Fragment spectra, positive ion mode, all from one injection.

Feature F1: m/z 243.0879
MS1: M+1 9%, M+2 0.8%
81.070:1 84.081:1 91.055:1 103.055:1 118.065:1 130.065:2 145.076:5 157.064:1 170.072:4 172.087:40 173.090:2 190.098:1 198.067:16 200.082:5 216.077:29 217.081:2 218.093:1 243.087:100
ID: Neutral formula C12H10N4O2 ([M+H]+); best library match lumichrome, SMILES Cc1cc2nc3[nH]c(=O)[nH]c(=O)c3nc2cc1C. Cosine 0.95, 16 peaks. tR 206 s. Energy setting: 40.
Assigned peaks: 103.055: C8H7+; 118.065: C8H8N+; 130.065: C9H8N+; 145.076: C9H9N2+ (C3H2N2O2 lost); 170.072: C10H8N3+ (C2H3NO2 lost); 172.087: C10H10N3+ (C2HNO2 lost); 198.067: C11H8N3O+ (CH3NO lost); 200.082: C11H10N3O+ (HNCO lost); 216.077: C11H10N3O2+ (HCN lost); 243.087: C12H11N4O2+ (precursor)

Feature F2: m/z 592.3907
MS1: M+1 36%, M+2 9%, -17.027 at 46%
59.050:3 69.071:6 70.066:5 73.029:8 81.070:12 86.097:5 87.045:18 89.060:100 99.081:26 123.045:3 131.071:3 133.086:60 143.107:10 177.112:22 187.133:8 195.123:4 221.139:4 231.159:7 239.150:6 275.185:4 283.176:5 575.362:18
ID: Ion C26H58NO13+, likely [M+NH4]+ of C26H54O13; structure open. Class: Organooxygen compounds. tR 203 s. Energy setting: 40.
Assigned peaks: 69.071: C5H9+; 73.029: C3H5O2+; 81.070: C6H9+; 87.045: C4H7O2+; 89.060: C4H9O2+; 99.081: C6H11O+; 133.086: C6H13O3+; 143.107: C8H15O2+; 177.112: C8H17O4+; 187.133: C10H19O3+; 221.139: C10H21O5+; 231.159: C12H23O4+; 239.150: C10H23O6+; 283.176: C12H27O7+

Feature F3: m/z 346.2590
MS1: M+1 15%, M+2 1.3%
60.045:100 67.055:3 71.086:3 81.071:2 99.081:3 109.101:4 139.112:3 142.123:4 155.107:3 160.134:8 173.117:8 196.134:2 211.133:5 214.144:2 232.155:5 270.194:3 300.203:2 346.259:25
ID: Level 4: C18H35NO5 | [M+H]+. tR 212 s. Energy setting: 40.
Assigned peaks: 60.045: C2H6NO+; 142.123: C8H16NO+; 160.134: C8H18NO2+; 173.117: C9H17O3+; 232.155: C11H22NO4+; 346.259: C18H36NO5+ (precursor)

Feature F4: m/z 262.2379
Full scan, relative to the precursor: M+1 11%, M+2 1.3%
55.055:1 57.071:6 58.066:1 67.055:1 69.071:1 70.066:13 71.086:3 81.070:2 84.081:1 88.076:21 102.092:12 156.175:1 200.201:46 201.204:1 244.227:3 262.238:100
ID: Ion formula C14H32NO3+; adduct and structure open. tR 207 s. Energy setting: 40.
Assigned peaks: 57.071: C4H9+; 70.066: C4H8N+; 71.086: C5H11+; 88.076: C4H10NO+; 102.092: C5H12NO+; 200.201: C12H26NO+ (C2H6O2 lost); 244.227: C14H30NO2+ (H2O lost); 262.238: C14H32NO3+ (precursor)

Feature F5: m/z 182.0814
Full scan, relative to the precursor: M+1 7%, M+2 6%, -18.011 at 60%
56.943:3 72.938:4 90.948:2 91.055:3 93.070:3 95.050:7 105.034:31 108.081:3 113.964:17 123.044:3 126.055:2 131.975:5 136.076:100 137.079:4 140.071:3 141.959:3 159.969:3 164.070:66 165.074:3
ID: Ion formula C9H12NO3+; adduct and structure open. tR 208 s. Energy setting: 40.
Assigned peaks: 95.050: C6H7O+ (C3H5NO2 lost); 105.034: C7H5O+ (C2H7NO2 lost); 136.076: C8H10NO+ (CH2O2 lost); 164.070: C9H10NO2+ (H2O lost)

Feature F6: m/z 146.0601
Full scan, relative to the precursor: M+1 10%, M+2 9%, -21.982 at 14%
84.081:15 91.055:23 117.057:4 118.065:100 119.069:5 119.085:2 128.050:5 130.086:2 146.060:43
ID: Ion formula C9H8NO+; adduct and structure open. tR 211 s. Energy setting: 40.
Assigned peaks: 91.055: C7H7+ (C2HNO lost); 118.065: C8H8N+ (CO lost); 128.050: C9H6N+ (H2O lost); 146.060: C9H8NO+ (precursor)

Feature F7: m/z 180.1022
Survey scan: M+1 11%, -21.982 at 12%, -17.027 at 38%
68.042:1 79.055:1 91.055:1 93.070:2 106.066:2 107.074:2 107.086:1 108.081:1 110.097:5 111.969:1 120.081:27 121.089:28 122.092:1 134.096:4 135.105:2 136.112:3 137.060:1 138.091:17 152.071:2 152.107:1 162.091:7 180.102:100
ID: Ion formula C10H14NO2+; adduct and structure open. Class: Pyridines and derivatives. tR 201 s. Energy setting: 40.
Assigned peaks: 79.055: C6H7+; 91.055: C7H7+ (C3H7NO2 lost); 93.070: C7H9+ (C3H5NO2 lost); 106.066: C7H8N+ (C3H6O2 lost); 108.081: C7H10N+ (C3H4O2 lost); 110.097: C7H12N+ (C3H2O2 lost); 120.081: C8H10N+ (C2H4O2 lost); 121.089: C8H11N+•; 134.096: C9H12N+ (CH2O2 lost); 136.112: C9H14N+ (CO2 lost); 138.091: C8H12NO+ (C2H2O lost); 152.071: C8H10NO2+ (C2H4 lost); 152.107: C9H14NO+ (CO lost); 162.091: C10H12NO+ (H2O lost); 180.102: C10H14NO2+ (precursor)

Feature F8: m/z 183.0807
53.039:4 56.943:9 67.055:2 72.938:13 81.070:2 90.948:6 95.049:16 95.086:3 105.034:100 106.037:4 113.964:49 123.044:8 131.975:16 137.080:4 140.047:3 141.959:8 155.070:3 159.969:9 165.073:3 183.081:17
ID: Benzophenone, O=C(c1ccccc1)c1ccccc1; C13H10O, [M+H]+. No standard was run. Class: Benzene and substituted derivatives. tR 202 s. Energy setting: 40.
Assigned peaks: 95.049: C6H7O+ (C7H4 lost); 105.034: C7H5O+ benzoyl; 183.081: C13H11O+ (precursor)
Ranked candidates for C13H10O [M+H]+: Benzophenone, O=C(c1ccccc1)c1ccccc1: 0.93; not listed: 0.07

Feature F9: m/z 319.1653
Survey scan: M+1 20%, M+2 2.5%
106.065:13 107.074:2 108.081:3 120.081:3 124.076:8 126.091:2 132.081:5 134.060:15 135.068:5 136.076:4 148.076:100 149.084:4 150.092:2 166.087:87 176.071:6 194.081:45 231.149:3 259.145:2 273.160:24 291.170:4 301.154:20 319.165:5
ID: Ion C17H23N2O4+, likely [M+H]+ of C17H22N2O4; structure open. tR 216 s. Energy setting: 40.
Assigned peaks: 106.065: C7H8N+; 124.076: C7H10NO+; 132.081: C9H10N+; 134.060: C8H8NO+; 136.076: C8H10NO+; 148.076: C9H10NO+; 166.087: C9H12NO2+; 176.071: C10H10NO2+; 194.081: C10H12NO3+; 273.160: C16H21N2O2+ (CH2O2 lost); 291.170: C16H23N2O3+ (CO lost); 319.165: C17H23N2O4+ (precursor)

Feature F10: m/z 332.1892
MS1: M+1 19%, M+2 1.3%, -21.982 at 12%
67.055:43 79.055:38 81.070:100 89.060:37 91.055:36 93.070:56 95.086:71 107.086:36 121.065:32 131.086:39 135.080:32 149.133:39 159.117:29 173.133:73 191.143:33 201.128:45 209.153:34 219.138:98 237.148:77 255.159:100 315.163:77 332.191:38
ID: Ion formula C16H30NO4S+; adduct and structure open. tR 212 s. Energy setting: 40.
Assigned peaks: 67.055: C5H7+; 79.055: C6H7+; 81.070: C6H9+; 91.055: C7H7+; 93.070: C7H9+; 95.086: C7H11+; 107.086: C8H11+; 121.065: C8H9O+; 131.086: C10H11+; 135.080: C9H11O+; 149.133: C11H17+; 159.117: C12H15+; 173.133: C13H17+; 191.143: C13H19O+; 201.128: C14H17O+; 219.138: C14H19O2+; 255.159: C14H23O4+ (C2H7NS lost); 315.163: C16H27O4S+ (NH3 lost); 332.191: C16H30NO4S+ (precursor)

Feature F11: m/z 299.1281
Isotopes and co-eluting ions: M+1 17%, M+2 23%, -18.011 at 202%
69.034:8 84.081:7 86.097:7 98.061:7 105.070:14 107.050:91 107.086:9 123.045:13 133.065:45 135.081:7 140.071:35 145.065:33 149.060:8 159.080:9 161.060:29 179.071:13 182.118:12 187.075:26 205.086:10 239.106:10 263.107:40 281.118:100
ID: Formula C18H18O4, ion [M+H]+. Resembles Enterolactone (O=C1OCC(Cc2cccc(O)c2)C1Cc1cccc(O)c1) but not peak for peak; possibly an isomer. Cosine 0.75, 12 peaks. tR 199 s. Energy setting: 40.
Assigned peaks: 107.050: C7H7O+; 133.065: C9H9O+; 145.065: C10H9O+; 149.060: C9H9O2+; 159.080: C11H11O+; 161.060: C10H9O2+; 179.071: C10H11O3+; 205.086: C12H13O3+ (C6H6O lost); 263.107: C18H15O2+ (2 H2O lost); 281.118: C18H17O3+ (H2O lost)

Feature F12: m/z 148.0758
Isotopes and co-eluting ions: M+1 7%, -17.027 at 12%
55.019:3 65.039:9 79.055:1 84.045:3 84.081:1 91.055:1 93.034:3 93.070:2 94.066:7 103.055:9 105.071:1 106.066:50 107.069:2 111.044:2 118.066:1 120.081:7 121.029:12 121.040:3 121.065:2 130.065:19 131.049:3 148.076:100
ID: Ion formula C9H10NO+; adduct and structure open. Class: Quinolines and derivatives. tR 210 s. Energy setting: 40.
Assigned peaks: 55.019: C3H3O+ (C6H7N lost); 65.039: C5H5+ (C4H5NO lost); 84.045: C4H6NO+ (C5H4 lost); 93.034: C6H5O+ (C3H5N lost); 93.070: C7H9+ (C2HNO lost); 94.066: C6H8N+ (C3H2O lost); 103.055: C8H7+ (CH3NO lost); 106.066: C7H8N+ (C2H2O lost); 120.081: C8H10N+ (CO lost); 130.065: C9H8N+ (H2O lost); 131.049: C9H7O+ (NH3 lost); 148.076: C9H10NO+ (precursor)

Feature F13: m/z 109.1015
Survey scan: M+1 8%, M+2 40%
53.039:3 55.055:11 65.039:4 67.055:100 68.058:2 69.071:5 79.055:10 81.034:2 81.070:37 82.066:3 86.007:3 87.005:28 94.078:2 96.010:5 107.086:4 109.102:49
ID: Ion formula C8H13+; adduct and structure open. May be an in-source fragment. tR 205 s. Energy setting: 40.
Assigned peaks: 55.055: C4H7+ (C4H6 lost); 67.055: C5H7+ (C3H6 lost); 69.071: C5H9+ (C3H4 lost); 79.055: C6H7+ (C2H6 lost); 81.070: C6H9+ (C2H4 lost); 109.102: C8H13+ (precursor)

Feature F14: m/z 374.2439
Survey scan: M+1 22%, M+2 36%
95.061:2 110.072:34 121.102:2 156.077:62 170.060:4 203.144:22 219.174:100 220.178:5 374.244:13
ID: Ion C21H32N3O3+, likely [M+H]+ of C21H31N3O3; structure open. tR 216 s. Energy setting: 40.
Assigned peaks: 110.072: C5H8N3+; 156.077: C6H10N3O2+; 170.060: C11H8NO+; 203.144: C14H19O+; 219.174: C15H23O+; 374.244: C21H32N3O3+ (precursor)
Ranked candidates for C21H31N3O3 [M+H]+: CC(C)(C)c1cc(CNC(Cc2cnc[nH]2)C(=O)O)cc(C(C)(C)C)c1O (in silico): 0.20; not listed: 0.80

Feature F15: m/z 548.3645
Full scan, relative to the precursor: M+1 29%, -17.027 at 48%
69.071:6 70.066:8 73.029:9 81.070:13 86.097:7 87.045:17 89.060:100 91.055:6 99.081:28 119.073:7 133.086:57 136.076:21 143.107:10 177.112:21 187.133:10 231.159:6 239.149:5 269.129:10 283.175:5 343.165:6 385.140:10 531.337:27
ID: Ion formula C24H54NO12+; adduct and structure open. tR 200 s. Energy setting: 40.
Assigned peaks: 69.071: C5H9+; 73.029: C3H5O2+; 81.070: C6H9+; 87.045: C4H7O2+; 89.060: C4H9O2+; 91.055: C7H7+; 99.081: C6H11O+; 133.086: C6H13O3+; 143.107: C8H15O2+; 177.112: C8H17O4+; 187.133: C10H19O3+; 231.159: C12H23O4+; 239.149: C10H23O6+; 283.175: C12H27O7+

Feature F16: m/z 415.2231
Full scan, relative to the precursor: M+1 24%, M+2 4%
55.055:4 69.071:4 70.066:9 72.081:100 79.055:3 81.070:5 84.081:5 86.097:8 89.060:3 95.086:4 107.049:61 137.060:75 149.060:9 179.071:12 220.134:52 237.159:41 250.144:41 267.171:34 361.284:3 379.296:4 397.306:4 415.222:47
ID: Ion C23H31N2O5+, likely [M+H]+ of C23H30N2O5; structure open. Class: Phenols. tR 203 s. Energy setting: 40.
Assigned peaks: 55.055: C4H7+; 70.066: C4H8N+; 72.081: C4H10N+; 81.070: C6H9+; 84.081: C5H10N+; 86.097: C5H12N+; 107.049: C7H7O+; 137.060: C8H9O2+; 149.060: C9H9O2+; 179.071: C10H11O3+; 220.134: C13H18NO2+; 250.144: C14H20NO3+; 267.171: C14H23N2O3+; 415.222: C23H31N2O5+ (precursor)
Ranked candidates for C23H30N2O5 [M+H]+: COc1cc(CCC(=O)NCCCCNC(=O)CCc2ccc(O)cc2)ccc1O (in silico): 0.21; not listed: 0.79

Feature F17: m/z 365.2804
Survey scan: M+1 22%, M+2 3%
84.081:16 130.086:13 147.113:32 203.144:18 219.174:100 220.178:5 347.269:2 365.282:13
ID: Ion C21H37N2O3+, likely [M+H]+ of C21H36N2O3; structure open. tR 205 s. Energy setting: 40.
Assigned peaks: 84.081: C5H10N+; 130.086: C6H12NO2+; 147.113: C6H15N2O2+; 203.144: C14H19O+; 219.174: C15H23O+; 365.282: C21H37N2O3+ (precursor)
Ranked candidates for C21H36N2O3 [M+H]+: CC(C)(C)c1cc(CNCCCCC(N)C(=O)O)cc(C(C)(C)C)c1O (in silico): 0.20; not listed: 0.80

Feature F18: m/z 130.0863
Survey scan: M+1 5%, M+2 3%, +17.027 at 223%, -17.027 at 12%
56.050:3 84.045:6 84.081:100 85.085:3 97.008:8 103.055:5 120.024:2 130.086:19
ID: Ion formula C6H12NO2+; adduct and structure open. May be an in-source fragment. tR 207 s. Energy setting: 40.
Assigned peaks: 84.045: C4H6NO+ (C2H6O lost); 84.081: C5H10N+ (CH2O2 lost); 130.086: C6H12NO2+ (precursor)

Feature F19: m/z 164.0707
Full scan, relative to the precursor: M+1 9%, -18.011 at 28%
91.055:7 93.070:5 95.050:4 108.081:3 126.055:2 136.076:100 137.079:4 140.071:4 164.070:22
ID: Ion formula C9H10NO2+; adduct and structure open. tR 207 s. Energy setting: 40.
Assigned peaks: 91.055: C7H7+ (C2H3NO2 lost); 93.070: C7H9+ (C2HNO2 lost); 136.076: C8H10NO+ (CO lost); 164.070: C9H10NO2+ (precursor)

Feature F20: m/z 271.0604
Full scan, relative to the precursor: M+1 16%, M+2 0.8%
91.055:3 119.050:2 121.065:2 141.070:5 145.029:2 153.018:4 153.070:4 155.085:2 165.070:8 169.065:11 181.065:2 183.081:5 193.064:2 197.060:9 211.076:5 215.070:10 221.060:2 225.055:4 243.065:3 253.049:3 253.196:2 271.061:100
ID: Ion formula C15H11O5+; adduct and structure open. tR 207 s. Energy setting: 40.
Assigned peaks: 91.055: C7H7+; 119.050: C8H7O+; 141.070: C11H9+; 145.029: C9H5O2+; 153.018: C7H5O4+; 153.070: C12H9+; 155.085: C12H11+; 165.070: C13H9+; 169.065: C12H9O+; 181.065: C13H9O+ (C2H2O4 lost); 183.081: C13H11O+ (C2O4 lost); 197.060: C13H9O2+ (C2H2O3 lost); 225.055: C14H9O3+ (CH2O2 lost); 271.061: C15H11O5+ (precursor)

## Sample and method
Sample origin: Mus musculus
Acquired on: ABI Sciex 5600 TripleTOF
This injection: material: Feces; treatment: ovariectomy plus saline injection; chromatography: Reversed phase; ACQUITY UPLC BEH C18 (100 x 2.1mm,1.7um); sample source: feces
Dataset: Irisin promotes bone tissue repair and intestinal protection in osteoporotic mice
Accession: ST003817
